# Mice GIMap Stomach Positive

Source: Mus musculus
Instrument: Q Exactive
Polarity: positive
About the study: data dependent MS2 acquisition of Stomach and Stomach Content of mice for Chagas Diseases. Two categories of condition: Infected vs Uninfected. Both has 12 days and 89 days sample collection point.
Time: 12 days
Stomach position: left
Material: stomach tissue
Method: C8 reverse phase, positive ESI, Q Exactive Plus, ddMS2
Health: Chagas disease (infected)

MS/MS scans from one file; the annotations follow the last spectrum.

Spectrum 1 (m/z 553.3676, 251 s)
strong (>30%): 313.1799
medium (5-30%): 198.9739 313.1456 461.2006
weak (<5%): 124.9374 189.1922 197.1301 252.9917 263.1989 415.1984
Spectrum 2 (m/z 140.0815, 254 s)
strong (>30%): 98.0711 [C4H8N3+ (loss of C2H2O)] 122.0710 [C6H8N3+ (loss of H2O)] 140.0813 [C6H10N3O+ (precursor)]
medium (5-30%): 56.0497 [C3H6N+ (loss of C3H4N2O)] 57.0449 [C2H5N2+ (loss of C4H5NO)] 58.0289 [C2H4NO+ (loss of C4H6N2)] 68.0494 [C4H6N+ (loss of C2H4N2O)] 70.0651 [C4H8N+ (loss of C2H2N2O)] 71.0604 [C3H7N2+ (loss of C3H3NO)] 74.0961 82.0651 [C5H8N+ (loss of CH2N2O)] 95.0600 [C5H7N2+ (loss of CH3NO)] 97.0759 [C5H9N2+ (loss of HNCO)] 98.0961 99.0551 [C4H7N2O+ (loss of C2H3N)] 99.0914 116.9717
weak (<5%): 55.0547 57.9351 58.0653 [C3H8N+ (loss of C3H2N2O)] 59.0607 72.0808 73.0761 81.0447 [C4H5N2+ (loss of C2H5NO)] 83.0600 84.0442 84.0807 85.0759 94.0649 96.0805 98.9612 112.0865 113.0708 113.1068 123.0552 123.0912
Spectrum 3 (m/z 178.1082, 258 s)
strong (>30%): 88.0214 95.0601 [C5H7N2+ (loss of C3H5N3)] 110.0712 [C5H8N3+ (loss of C3H4N2)] 119.0490 132.0805 136.0866 [C7H10N3+ (loss of CH2N2)] 137.0819 [C6H9N4+ (loss of C2H3N)] 178.1087 [C8H12N5+ (precursor)]
medium (5-30%): 54.0340 [C3H4N+] 56.0496 [C3H6N+] 58.0653 [C3H8N+] 68.0494 [C4H6N+] 69.0447 [C3H5N2+] 70.0650 [C4H8N+] 81.0447 [C4H5N2+ (loss of C4H7N3)] 83.0602 [C4H7N2+ (loss of C4H5N3)] 91.0541 94.0648 [C6H8N+ (loss of C2H4N4)] 96.0554 [C4H6N3+ (loss of C4H6N2)] 96.0682 97.0759 [C5H9N2+ (loss of C3H3N3)] 105.0697 109.0760 [C6H9N2+ (loss of C2H3N3)] 111.0789 111.0910 [C6H11N2+ (loss of C2HN3)] 112.0867 [C5H10N3+ (loss of C3H2N2)] 120.0554 [C6H6N3+ (loss of C2H6N2)] 122.0595 122.0713 [C6H8N3+ (loss of C2H4N2)] 135.0665 [C6H7N4+ (loss of C2H5N)] 136.0748 [C6H8N4+•] 137.0458 137.1072 138.0899 151.0978 [C7H11N4+ (loss of HCN)] 161.0819 [C8H9N4+ (loss of NH3)]
Spectrum 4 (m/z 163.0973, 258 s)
strong (>30%): 54.0341 [C3H4N+] 81.0446 [C4H5N2+ (loss of C4H6N2)] 82.0524 122.0710 [C6H8N3+ (loss of C2H3N)] 163.0975 [C8H11N4+ (precursor)]
medium (5-30%): 68.0494 [C4H6N+ (loss of C4H5N3)] 95.0602 [C5H7N2+ (loss of C3H4N2)] 97.0758 [C5H9N2+ (loss of C3H2N2)] 120.0553 [C6H6N3+ (loss of C2H5N)] 121.0758 [C7H9N2+ (loss of CH2N2)] 123.0788 [C6H9N3+•] 136.0866 [C7H10N3+ (loss of HCN)] 140.0815 146.0708 [C8H8N3+ (loss of NH3)]
weak (<5%): 56.0497 [C3H6N+] 67.0290 70.0649 79.0289 80.0494 [C5H6N+ (loss of C3H5N3)] 83.0602 [C4H7N2+ (loss of C4H4N2)] 84.0441 85.0475 93.0444 94.0649 96.0682 98.0708 105.0445 [C6H5N2+ (loss of C2H6N2)] 107.0603 [C6H7N2+ (loss of C2H4N2)] 107.0850 108.0555 [C5H6N3+ (loss of C3H5N)] 109.0756 [C6H9N2+ (loss of C2H2N2)] 110.0710 117.0745 119.0602 121.0632 148.0742
Spectrum 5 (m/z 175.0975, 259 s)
strong (>30%): 134.0711 [C7H8N3+ (loss of C2H3N)] 135.0789 [C7H9N3+•] 175.0981 [C9H11N4+ (precursor)]
medium (5-30%): 60.0558 66.0339 [C4H4N+] 70.0651 [C4H8N+] 72.0807 81.0447 [C4H5N2+ (loss of C5H6N2)] 83.0603 [C4H7N2+ (loss of C5H4N2)] 88.0214 91.0541 [C7H7+ (loss of C2H4N4)] 93.0447 [C5H5N2+ (loss of C4H6N2)] 95.0604 [C5H7N2+ (loss of C4H4N2)] 107.0602 [C6H7N2+ (loss of C3H4N2)] 112.0754 116.0704 130.0322 133.0844 133.1015 147.0919 148.0864 [C8H10N3+ (loss of HCN)] 158.0715 [C9H8N3+ (loss of NH3)]
weak (<5%): 55.0546 [C4H7+] 67.0291 [C3H3N2+] 68.0495 [C4H6N+] 80.0493 [C5H6N+ (loss of C4H5N3)] 84.0809 104.0708 105.0701 108.0680 111.0552 119.0856 120.0555 [C6H6N3+ (loss of C3H5N)] 121.0760 [C7H9N2+ (loss of C2H2N2)] 122.0710 [C6H8N3+ (loss of C3H3N)] 133.0755 [C8H9N2+ (loss of CH2N2)]

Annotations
1 (553.3676): No confident match or formula.
2 (140.0815): The ion is C6H10N3O+.
3 (178.1082): The ion is C8H12N5+.
4 (163.0973): The ion is C8H11N4+.
5 (175.0975): The ion is C9H11N4+.
